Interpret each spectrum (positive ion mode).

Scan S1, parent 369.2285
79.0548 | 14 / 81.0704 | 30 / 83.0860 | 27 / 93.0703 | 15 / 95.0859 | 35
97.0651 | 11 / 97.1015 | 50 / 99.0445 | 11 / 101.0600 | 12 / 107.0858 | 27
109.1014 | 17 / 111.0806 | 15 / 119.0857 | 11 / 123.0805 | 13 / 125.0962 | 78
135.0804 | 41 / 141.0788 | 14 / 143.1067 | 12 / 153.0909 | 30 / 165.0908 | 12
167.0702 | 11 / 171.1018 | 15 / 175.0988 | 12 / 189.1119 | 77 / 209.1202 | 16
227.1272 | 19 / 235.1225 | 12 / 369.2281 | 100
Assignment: Ion formula C20H33O6+; adduct and structure open. Estimated probability 1.00. Retention 3.8 min.
Peaks:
369.2281 = C20H33O6+ precursor
227.1272 = C12H19O4+
189.1119 = C9H17O4+
171.1018 = C9H15O3+
167.0702 = C9H11O3+
165.0908 = C10H13O2+
153.0909 = C9H13O2+
143.1067 = C8H15O2+
135.0804 = C9H11O+
123.0805 = C8H11O+
119.0857 = C9H11+
111.0806 = C7H11O+
109.1014 = C8H13+
107.0858 = C8H11+
101.0600 = C5H9O2+
99.0445 = C5H7O2+
97.1015 = C7H13+
97.0651 = C6H9O+
95.0859 = C7H11+
93.0703 = C7H9+
83.0860 = C6H11+
81.0704 = C6H9+
79.0548 = C6H7+

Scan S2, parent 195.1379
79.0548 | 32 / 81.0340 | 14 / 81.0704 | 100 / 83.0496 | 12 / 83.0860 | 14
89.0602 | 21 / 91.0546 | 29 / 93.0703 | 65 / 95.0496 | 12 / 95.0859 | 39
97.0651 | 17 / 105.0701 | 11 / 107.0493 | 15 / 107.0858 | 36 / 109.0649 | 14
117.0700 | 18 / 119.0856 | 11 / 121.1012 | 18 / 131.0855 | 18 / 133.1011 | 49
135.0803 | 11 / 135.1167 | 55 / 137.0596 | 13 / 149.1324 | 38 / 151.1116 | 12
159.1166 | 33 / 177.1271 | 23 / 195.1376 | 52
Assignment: Ion formula C12H19O2+; adduct and structure open. Estimated probability 1.00. Retention 3.8 min.
Peaks:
195.1376 = C12H19O2+ precursor
177.1271 = C12H17O+
159.1166 = C12H15+
151.1116 = C10H15O+
149.1324 = C11H17+
137.0596 = C8H9O2+
135.1167 = C10H15+
135.0803 = C9H11O+
131.0855 = C10H11+
121.1012 = C9H13+
119.0856 = C9H11+
117.0700 = C9H9+
109.0649 = C7H9O+
107.0858 = C8H11+
107.0493 = C7H7O+
105.0701 = C8H9+
97.0651 = C6H9O+
95.0859 = C7H11+
95.0496 = C6H7O+
93.0703 = C7H9+
91.0546 = C7H7+
83.0860 = C6H11+
83.0496 = C5H7O+
81.0704 = C6H9+
81.0340 = C5H5O+
79.0548 = C6H7+

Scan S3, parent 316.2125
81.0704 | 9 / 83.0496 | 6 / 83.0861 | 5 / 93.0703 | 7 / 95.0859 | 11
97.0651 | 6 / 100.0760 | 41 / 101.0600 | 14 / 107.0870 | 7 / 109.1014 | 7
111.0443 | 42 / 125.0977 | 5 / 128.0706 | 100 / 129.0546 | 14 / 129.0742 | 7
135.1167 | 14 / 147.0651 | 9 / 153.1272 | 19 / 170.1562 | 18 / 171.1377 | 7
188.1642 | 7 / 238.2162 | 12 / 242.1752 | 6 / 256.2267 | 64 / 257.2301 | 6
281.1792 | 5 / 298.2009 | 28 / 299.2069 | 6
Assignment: Best ion formula, uncertain: C16H30NO5+. Estimated probability 0.79. Retention 3.9 min.
Peaks:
298.2009 = C16H28NO4+
242.1752 = C13H24NO3+
238.2162 = C15H28NO+
188.1642 = C10H22NO2+
171.1377 = C10H19O2+
153.1272 = C10H17O+
147.0651 = C6H11O4+
135.1167 = C10H15+
129.0546 = C6H9O3+
128.0706 = C6H10NO2+
111.0443 = C6H7O2+
109.1014 = C8H13+
101.0600 = C5H9O2+
100.0760 = C5H10NO+
97.0651 = C6H9O+
95.0859 = C7H11+
93.0703 = C7H9+
83.0861 = C6H11+
83.0496 = C5H7O+
81.0704 = C6H9+

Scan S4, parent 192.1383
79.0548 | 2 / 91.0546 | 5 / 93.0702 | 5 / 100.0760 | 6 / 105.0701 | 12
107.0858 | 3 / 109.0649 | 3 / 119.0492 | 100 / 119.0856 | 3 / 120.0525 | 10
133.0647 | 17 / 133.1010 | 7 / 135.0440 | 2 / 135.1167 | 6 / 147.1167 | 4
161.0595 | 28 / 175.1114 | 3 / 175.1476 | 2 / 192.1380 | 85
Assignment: Ion formula C12H18NO+; adduct and structure open. Estimated probability 1.00. Retention 3.9 min.
Peaks:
192.1380 = C12H18NO+ precursor
147.1167 = C11H15+
135.1167 = C10H15+
133.0647 = C9H9O+
119.0492 = C8H7O+
105.0701 = C8H9+
100.0760 = C5H10NO+
93.0702 = C7H9+
91.0546 = C7H7+

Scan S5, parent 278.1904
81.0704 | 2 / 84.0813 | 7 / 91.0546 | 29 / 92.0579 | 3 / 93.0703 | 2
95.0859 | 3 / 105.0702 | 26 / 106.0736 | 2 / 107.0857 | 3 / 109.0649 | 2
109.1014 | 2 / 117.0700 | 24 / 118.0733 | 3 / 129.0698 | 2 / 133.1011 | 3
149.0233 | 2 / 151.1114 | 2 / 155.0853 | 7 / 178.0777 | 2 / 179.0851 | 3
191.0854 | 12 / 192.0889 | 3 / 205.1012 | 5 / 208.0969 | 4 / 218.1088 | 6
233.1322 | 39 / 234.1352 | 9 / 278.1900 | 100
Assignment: Ion formula C20H24N+; adduct and structure open. Likely class: Dibenzocycloheptenes. Estimated probability 1.00. Retention 3.9 min.
Peaks:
278.1900 = C20H24N+ precursor
233.1322 = C18H17+
218.1088 = C17H14+•
205.1012 = C16H13+
191.0854 = C15H11+
179.0851 = C14H11+
155.0853 = C12H11+
129.0698 = C10H9+
117.0700 = C9H9+
109.1014 = C8H13+
107.0857 = C8H11+
105.0702 = C8H9+
95.0859 = C7H11+
93.0703 = C7H9+
91.0546 = C7H7+
84.0813 = C5H10N+
81.0704 = C6H9+

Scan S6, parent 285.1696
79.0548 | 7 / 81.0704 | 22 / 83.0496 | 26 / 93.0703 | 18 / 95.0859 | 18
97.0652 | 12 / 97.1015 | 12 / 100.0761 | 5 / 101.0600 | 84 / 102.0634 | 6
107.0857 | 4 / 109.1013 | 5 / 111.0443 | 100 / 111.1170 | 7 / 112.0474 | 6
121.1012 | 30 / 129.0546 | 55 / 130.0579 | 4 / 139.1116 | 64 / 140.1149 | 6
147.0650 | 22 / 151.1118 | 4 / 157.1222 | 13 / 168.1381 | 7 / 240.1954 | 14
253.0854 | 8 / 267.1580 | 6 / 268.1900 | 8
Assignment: Ion formula C15H25O5+; adduct and structure open. Estimated probability 0.99. Retention 4.0 min.
Peaks:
157.1222 = C9H17O2+
151.1118 = C10H15O+
147.0650 = C6H11O4+
139.1116 = C9H15O+
129.0546 = C6H9O3+
121.1012 = C9H13+
111.1170 = C8H15+
111.0443 = C6H7O2+
109.1013 = C8H13+
107.0857 = C8H11+
101.0600 = C5H9O2+
97.1015 = C7H13+
97.0652 = C6H9O+
95.0859 = C7H11+
93.0703 = C7H9+
83.0496 = C5H7O+
81.0704 = C6H9+
79.0548 = C6H7+

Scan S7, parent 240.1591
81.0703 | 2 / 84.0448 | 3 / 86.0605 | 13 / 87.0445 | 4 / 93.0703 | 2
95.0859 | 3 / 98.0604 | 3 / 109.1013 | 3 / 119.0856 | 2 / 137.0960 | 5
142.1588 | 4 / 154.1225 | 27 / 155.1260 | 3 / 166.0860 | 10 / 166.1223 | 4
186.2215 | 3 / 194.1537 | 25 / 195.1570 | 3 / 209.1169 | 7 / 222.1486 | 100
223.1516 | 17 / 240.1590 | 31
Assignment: Likely formula C13H21NO3 ([M+H]+, ion C13H22NO3+). Estimated probability 0.80. Retention 4.0 min.
Peaks:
240.1590 = C13H22NO3+ precursor
222.1486 = C13H20NO2+
209.1169 = C12H17O3+
194.1537 = C12H20NO+
166.1223 = C10H16NO+
166.0860 = C9H12NO2+
154.1225 = C9H16NO+
142.1588 = C9H20N+
137.0960 = C9H13O+
86.0605 = C4H8NO+

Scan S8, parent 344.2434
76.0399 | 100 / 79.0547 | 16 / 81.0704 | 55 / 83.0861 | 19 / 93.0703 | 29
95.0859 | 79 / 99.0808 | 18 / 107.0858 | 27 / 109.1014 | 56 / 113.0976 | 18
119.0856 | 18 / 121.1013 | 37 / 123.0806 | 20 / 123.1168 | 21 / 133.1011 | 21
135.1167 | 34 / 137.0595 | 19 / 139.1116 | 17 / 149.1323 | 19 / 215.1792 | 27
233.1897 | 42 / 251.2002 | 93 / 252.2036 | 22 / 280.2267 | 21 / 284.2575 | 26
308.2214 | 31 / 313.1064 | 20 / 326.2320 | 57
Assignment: Likely formula C18H33NO5 ([M+H]+, ion C18H34NO5+). Estimated probability 0.98. Retention 4.0 min.
Peaks:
326.2320 = C18H32NO4+
308.2214 = C18H30NO3+
280.2267 = C17H30NO2+
251.2002 = C16H27O2+
233.1897 = C16H25O+
215.1792 = C16H23+
149.1323 = C11H17+
139.1116 = C9H15O+
137.0595 = C8H9O2+
135.1167 = C10H15+
123.1168 = C9H15+
123.0806 = C8H11O+
121.1013 = C9H13+
119.0856 = C9H11+
109.1014 = C8H13+
107.0858 = C8H11+
99.0808 = C6H11O+
95.0859 = C7H11+
93.0703 = C7H9+
83.0861 = C6H11+
81.0704 = C6H9+
79.0547 = C6H7+
76.0399 = C2H6NO2+
Structure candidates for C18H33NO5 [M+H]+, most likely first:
9% O=C(O)CNC(=O)CCCCCCCCC(=O)CCCCCCO (in silico)
3% 16-(carboxymethylamino)-16-oxohexadecanoic acid, O=C(O)CCCCCCCCCCCCCCC(=O)NCC(=O)O (in silico)
88% other

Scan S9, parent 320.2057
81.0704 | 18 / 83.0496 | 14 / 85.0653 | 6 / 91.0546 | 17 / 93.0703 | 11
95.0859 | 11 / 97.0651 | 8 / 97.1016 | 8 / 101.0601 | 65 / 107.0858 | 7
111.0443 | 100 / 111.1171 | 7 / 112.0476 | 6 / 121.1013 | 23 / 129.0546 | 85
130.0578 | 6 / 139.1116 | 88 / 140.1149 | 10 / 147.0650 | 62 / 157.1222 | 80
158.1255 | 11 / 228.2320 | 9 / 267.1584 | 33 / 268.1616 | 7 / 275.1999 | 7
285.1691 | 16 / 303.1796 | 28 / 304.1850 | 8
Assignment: Likely formula C15H26O6 ([M+NH4]+, ion C15H30NO6+). Estimated probability 0.99. Retention 4.0 min.
Peaks:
303.1796 = C15H27O6+
285.1691 = C15H25O5+
267.1584 = C15H23O4+
157.1222 = C9H17O2+
147.0650 = C6H11O4+
139.1116 = C9H15O+
129.0546 = C6H9O3+
121.1013 = C9H13+
111.1171 = C8H15+
111.0443 = C6H7O2+
107.0858 = C8H11+
101.0601 = C5H9O2+
97.1016 = C7H13+
97.0651 = C6H9O+
95.0859 = C7H11+
93.0703 = C7H9+
91.0546 = C7H7+
85.0653 = C5H9O+
83.0496 = C5H7O+
81.0704 = C6H9+
Structure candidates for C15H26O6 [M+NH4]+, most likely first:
8% 2-hydroxy-2-(8-hydroxyoctan-2-yl)-1,3-dioxonane-4,9-dione, CC(CCCCCCO)C1(O)OC(=O)CCCCC(=O)O1
7% O=C(O)CCCCCCCCOC(=O)CCCCC(=O)O (in silico)
4% CC1(O)OC(=O)CCCCC(=O)OC1CCCCCCO
81% other

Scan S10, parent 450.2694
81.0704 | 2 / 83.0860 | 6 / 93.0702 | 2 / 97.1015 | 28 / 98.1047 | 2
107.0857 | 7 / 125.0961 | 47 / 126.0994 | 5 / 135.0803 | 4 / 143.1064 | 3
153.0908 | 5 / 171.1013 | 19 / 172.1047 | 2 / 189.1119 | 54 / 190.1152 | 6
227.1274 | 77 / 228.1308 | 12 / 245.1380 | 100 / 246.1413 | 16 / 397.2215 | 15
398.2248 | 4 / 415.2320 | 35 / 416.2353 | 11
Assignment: Best ion formula, uncertain: C21H40NO9+. Retention 4.0 min.
Peaks:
415.2320 = C21H35O8+
397.2215 = C21H33O7+
245.1380 = C12H21O5+
227.1274 = C12H19O4+
189.1119 = C9H17O4+
171.1013 = C9H15O3+
153.0908 = C9H13O2+
135.0803 = C9H11O+
107.0857 = C8H11+
97.1015 = C7H13+
83.0860 = C6H11+

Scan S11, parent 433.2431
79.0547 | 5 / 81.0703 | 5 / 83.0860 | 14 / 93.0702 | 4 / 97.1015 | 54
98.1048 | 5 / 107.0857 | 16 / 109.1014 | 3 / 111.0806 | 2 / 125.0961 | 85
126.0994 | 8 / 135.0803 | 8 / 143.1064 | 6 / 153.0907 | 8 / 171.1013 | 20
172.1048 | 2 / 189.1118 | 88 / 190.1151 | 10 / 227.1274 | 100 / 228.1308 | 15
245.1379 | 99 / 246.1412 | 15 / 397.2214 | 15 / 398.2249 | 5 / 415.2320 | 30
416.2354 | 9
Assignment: Best ion formula, uncertain: C21H37O9+. Retention 4.0 min.
Peaks:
415.2320 = C21H35O8+
397.2214 = C21H33O7+
245.1379 = C12H21O5+
227.1274 = C12H19O4+
189.1118 = C9H17O4+
171.1013 = C9H15O3+
153.0907 = C9H13O2+
143.1064 = C8H15O2+
135.0803 = C9H11O+
107.0857 = C8H11+
97.1015 = C7H13+
83.0860 = C6H11+
81.0703 = C6H9+
79.0547 = C6H7+

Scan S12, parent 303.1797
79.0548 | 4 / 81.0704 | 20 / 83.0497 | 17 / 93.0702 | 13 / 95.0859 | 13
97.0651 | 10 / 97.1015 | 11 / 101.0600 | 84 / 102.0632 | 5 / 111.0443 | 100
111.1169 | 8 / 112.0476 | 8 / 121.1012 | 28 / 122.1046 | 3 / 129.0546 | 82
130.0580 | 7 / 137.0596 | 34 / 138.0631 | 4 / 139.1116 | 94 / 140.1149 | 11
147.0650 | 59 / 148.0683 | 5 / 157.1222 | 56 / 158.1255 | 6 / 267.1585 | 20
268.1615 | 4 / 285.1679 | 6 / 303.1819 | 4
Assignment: Ion formula C15H27O6+; adduct and structure open. Estimated probability 1.00. May be an in-source fragment of S9. Retention 4.0 min.
Peaks:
303.1819 = C15H27O6+ precursor
267.1585 = C15H23O4+
157.1222 = C9H17O2+
147.0650 = C6H11O4+
139.1116 = C9H15O+
137.0596 = C8H9O2+
129.0546 = C6H9O3+
121.1012 = C9H13+
111.1169 = C8H15+
111.0443 = C6H7O2+
101.0600 = C5H9O2+
97.1015 = C7H13+
97.0651 = C6H9O+
95.0859 = C7H11+
93.0702 = C7H9+
83.0497 = C5H7O+
81.0704 = C6H9+
79.0548 = C6H7+

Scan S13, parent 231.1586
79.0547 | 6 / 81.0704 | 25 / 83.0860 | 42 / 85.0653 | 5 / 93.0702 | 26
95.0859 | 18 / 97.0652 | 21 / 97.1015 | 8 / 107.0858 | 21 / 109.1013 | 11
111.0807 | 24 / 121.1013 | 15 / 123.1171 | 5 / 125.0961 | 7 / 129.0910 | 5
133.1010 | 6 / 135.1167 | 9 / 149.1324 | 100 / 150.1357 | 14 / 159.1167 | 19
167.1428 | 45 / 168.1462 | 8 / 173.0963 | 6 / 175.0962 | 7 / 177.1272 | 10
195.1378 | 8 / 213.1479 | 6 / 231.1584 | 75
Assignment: C12H22O4, seen as [M+H]+. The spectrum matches Dodecanedioic acid, C(CCCCCCCCC(=O)O)CC(=O)O (MSI level 2). In shorthand, FA 12:1;O2. The spectrum does not place double bonds or branches. Compound class: Fatty Acyls. Retention 4.0 min.
Peaks:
231.1584 = C12H23O4+ precursor
213.1479 = C12H21O3+
195.1378 = C12H19O2+
177.1272 = C12H17O+
167.1428 = C11H19O+
159.1167 = C12H15+
149.1324 = C11H17+
135.1167 = C10H15+
129.0910 = C7H13O2+
123.1171 = C9H15+
121.1013 = C9H13+
111.0807 = C7H11O+
109.1013 = C8H13+
107.0858 = C8H11+
97.1015 = C7H13+
97.0652 = C6H9O+
95.0859 = C7H11+
93.0702 = C7H9+
85.0653 = C5H9O+
83.0860 = C6H11+
81.0704 = C6H9+
79.0547 = C6H7+

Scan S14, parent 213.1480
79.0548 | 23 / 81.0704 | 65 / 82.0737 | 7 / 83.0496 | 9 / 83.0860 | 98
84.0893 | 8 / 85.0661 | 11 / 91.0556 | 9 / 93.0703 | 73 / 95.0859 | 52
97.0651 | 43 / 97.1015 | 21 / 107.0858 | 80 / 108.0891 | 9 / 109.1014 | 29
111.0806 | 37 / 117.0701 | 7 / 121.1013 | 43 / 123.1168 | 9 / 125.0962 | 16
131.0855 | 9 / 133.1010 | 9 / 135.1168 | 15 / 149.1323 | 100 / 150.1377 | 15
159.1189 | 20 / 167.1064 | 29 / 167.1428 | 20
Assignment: Ion formula C12H21O3+; adduct and structure open. Estimated probability 1.00. Retention 4.0 min.
Peaks:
167.1428 = C11H19O+
167.1064 = C10H15O2+
149.1323 = C11H17+
135.1168 = C10H15+
131.0855 = C10H11+
123.1168 = C9H15+
121.1013 = C9H13+
117.0701 = C9H9+
111.0806 = C7H11O+
109.1014 = C8H13+
107.0858 = C8H11+
97.1015 = C7H13+
97.0651 = C6H9O+
95.0859 = C7H11+
93.0703 = C7H9+
83.0860 = C6H11+
83.0496 = C5H7O+
81.0704 = C6H9+
79.0548 = C6H7+

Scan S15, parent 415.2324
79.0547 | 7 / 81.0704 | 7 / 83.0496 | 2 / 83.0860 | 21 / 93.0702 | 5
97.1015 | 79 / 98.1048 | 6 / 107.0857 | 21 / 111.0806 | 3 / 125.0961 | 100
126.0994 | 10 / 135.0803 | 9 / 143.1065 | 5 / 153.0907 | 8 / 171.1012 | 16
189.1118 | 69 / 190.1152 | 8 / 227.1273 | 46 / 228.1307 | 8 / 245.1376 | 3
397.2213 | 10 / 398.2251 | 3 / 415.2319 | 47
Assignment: Ion formula C21H35O8+; adduct and structure open. Estimated probability 0.94. Retention 4.0 min.
Peaks:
415.2319 = C21H35O8+ precursor
397.2213 = C21H33O7+
227.1273 = C12H19O4+
189.1118 = C9H17O4+
171.1012 = C9H15O3+
153.0907 = C9H13O2+
143.1065 = C8H15O2+
135.0803 = C9H11O+
107.0857 = C8H11+
97.1015 = C7H13+
93.0702 = C7H9+
83.0860 = C6H11+
81.0704 = C6H9+
79.0547 = C6H7+

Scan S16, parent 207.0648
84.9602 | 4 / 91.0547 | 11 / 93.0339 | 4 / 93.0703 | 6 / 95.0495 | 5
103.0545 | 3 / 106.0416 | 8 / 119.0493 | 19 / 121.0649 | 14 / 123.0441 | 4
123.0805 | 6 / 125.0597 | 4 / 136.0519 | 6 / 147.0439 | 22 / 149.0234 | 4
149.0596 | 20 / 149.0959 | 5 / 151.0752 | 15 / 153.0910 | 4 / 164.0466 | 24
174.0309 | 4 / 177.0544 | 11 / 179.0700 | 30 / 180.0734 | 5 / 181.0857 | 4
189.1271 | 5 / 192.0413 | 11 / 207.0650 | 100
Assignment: Ion formula C11H11O4+; adduct and structure open. Estimated probability 1.00. Retention 4.0 min.
Peaks:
207.0650 = C11H11O4+ precursor
192.0413 = C10H8O4+•
179.0700 = C10H11O3+
177.0544 = C10H9O3+
174.0309 = C10H6O3+•
164.0466 = C9H8O3+•
151.0752 = C9H11O2+
149.0596 = C9H9O2+
149.0234 = C8H5O3+
147.0439 = C9H7O2+
136.0519 = C8H8O2+•
125.0597 = C7H9O2+
123.0805 = C8H11O+
123.0441 = C7H7O2+
121.0649 = C8H9O+
119.0493 = C8H7O+
106.0416 = C7H6O+•
103.0545 = C8H7+
95.0495 = C6H7O+
93.0703 = C7H9+
93.0339 = C6H5O+
91.0547 = C7H7+

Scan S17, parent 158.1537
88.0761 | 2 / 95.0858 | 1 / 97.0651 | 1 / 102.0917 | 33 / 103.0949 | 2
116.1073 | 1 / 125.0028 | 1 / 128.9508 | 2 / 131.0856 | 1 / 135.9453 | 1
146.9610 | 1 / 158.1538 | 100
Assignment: Likely formula C9H19NO ([M+H]+, ion C9H20NO+). Estimated probability 0.94. Retention 4.1 min.
Peaks:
158.1538 = C9H20NO+ precursor
102.0917 = C5H12NO+
88.0761 = C4H10NO+

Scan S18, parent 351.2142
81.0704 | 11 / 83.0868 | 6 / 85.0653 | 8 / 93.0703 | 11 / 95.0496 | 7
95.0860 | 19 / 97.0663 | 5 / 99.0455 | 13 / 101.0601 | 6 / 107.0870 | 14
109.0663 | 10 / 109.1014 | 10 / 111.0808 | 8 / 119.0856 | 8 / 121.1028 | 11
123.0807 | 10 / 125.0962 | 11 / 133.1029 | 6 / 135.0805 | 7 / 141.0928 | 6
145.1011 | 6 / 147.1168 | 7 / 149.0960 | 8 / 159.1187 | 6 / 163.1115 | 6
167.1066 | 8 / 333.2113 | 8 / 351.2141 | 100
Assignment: Ion formula C18H32NaO5+; adduct and structure open. This ion alone may not settle the call. Estimated probability 0.98. Retention 4.1 min.
Peaks:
351.2141 = C18H32NaO5+ precursor
167.1066 = C10H15O2+
163.1115 = C11H15O+
149.0960 = C10H13O+
147.1168 = C11H15+
145.1011 = C11H13+
135.0805 = C9H11O+
123.0807 = C8H11O+
119.0856 = C9H11+
111.0808 = C7H11O+
109.1014 = C8H13+
101.0601 = C5H9O2+
95.0860 = C7H11+
95.0496 = C6H7O+
93.0703 = C7H9+
85.0653 = C5H9O+
81.0704 = C6H9+

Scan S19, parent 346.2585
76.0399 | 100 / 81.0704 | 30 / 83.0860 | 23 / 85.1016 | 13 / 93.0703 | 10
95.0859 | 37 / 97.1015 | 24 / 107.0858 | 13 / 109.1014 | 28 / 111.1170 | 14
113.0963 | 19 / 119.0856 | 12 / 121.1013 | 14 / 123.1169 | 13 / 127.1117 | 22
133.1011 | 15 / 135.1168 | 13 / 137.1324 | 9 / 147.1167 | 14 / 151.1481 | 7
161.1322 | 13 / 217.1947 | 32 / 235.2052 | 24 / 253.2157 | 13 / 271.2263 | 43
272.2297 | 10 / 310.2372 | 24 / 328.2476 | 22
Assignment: Likely formula C18H35NO5 ([M+H]+, ion C18H36NO5+). Likely class: Carboxylic acids and derivatives. Estimated probability 0.99. Retention 4.1 min.
Peaks:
328.2476 = C18H34NO4+
310.2372 = C18H32NO3+
271.2263 = C16H31O3+
253.2157 = C16H29O2+
235.2052 = C16H27O+
217.1947 = C16H25+
161.1322 = C12H17+
151.1481 = C11H19+
147.1167 = C11H15+
137.1324 = C10H17+
135.1168 = C10H15+
127.1117 = C8H15O+
123.1169 = C9H15+
121.1013 = C9H13+
119.0856 = C9H11+
113.0963 = C7H13O+
111.1170 = C8H15+
109.1014 = C8H13+
107.0858 = C8H11+
97.1015 = C7H13+
95.0859 = C7H11+
93.0703 = C7H9+
85.1016 = C6H13+
83.0860 = C6H11+
81.0704 = C6H9+
76.0399 = C2H6NO2+

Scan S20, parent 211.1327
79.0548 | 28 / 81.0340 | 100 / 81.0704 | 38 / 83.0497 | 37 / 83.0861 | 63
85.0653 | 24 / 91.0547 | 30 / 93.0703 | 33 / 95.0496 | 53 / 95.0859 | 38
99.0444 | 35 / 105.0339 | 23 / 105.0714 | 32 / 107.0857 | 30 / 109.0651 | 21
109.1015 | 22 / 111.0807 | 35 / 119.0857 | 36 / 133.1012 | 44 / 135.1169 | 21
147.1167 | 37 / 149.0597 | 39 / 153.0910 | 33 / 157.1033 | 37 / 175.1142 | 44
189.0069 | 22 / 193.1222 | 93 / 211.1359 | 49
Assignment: Ion formula C12H19O3+; adduct and structure open. Estimated probability 1.00. Retention 4.1 min.
Peaks:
193.1222 = C12H17O2+
153.0910 = C9H13O2+
149.0597 = C9H9O2+
147.1167 = C11H15+
135.1169 = C10H15+
119.0857 = C9H11+
111.0807 = C7H11O+
109.1015 = C8H13+
109.0651 = C7H9O+
107.0857 = C8H11+
105.0339 = C7H5O+
99.0444 = C5H7O2+
95.0859 = C7H11+
95.0496 = C6H7O+
93.0703 = C7H9+
91.0547 = C7H7+
85.0653 = C5H9O+
83.0861 = C6H11+
83.0497 = C5H7O+
81.0704 = C6H9+
81.0340 = C5H5O+
79.0548 = C6H7+

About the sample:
Source given for the study: environmental samples
Instrument: Q Exactive
Study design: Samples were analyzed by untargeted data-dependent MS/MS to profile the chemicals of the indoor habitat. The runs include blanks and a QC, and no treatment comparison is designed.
Setting: roommates apartment
Extract: 50% ethanol swab
Material: surface swab
Study: MS Human Habitat Group 4
Accession: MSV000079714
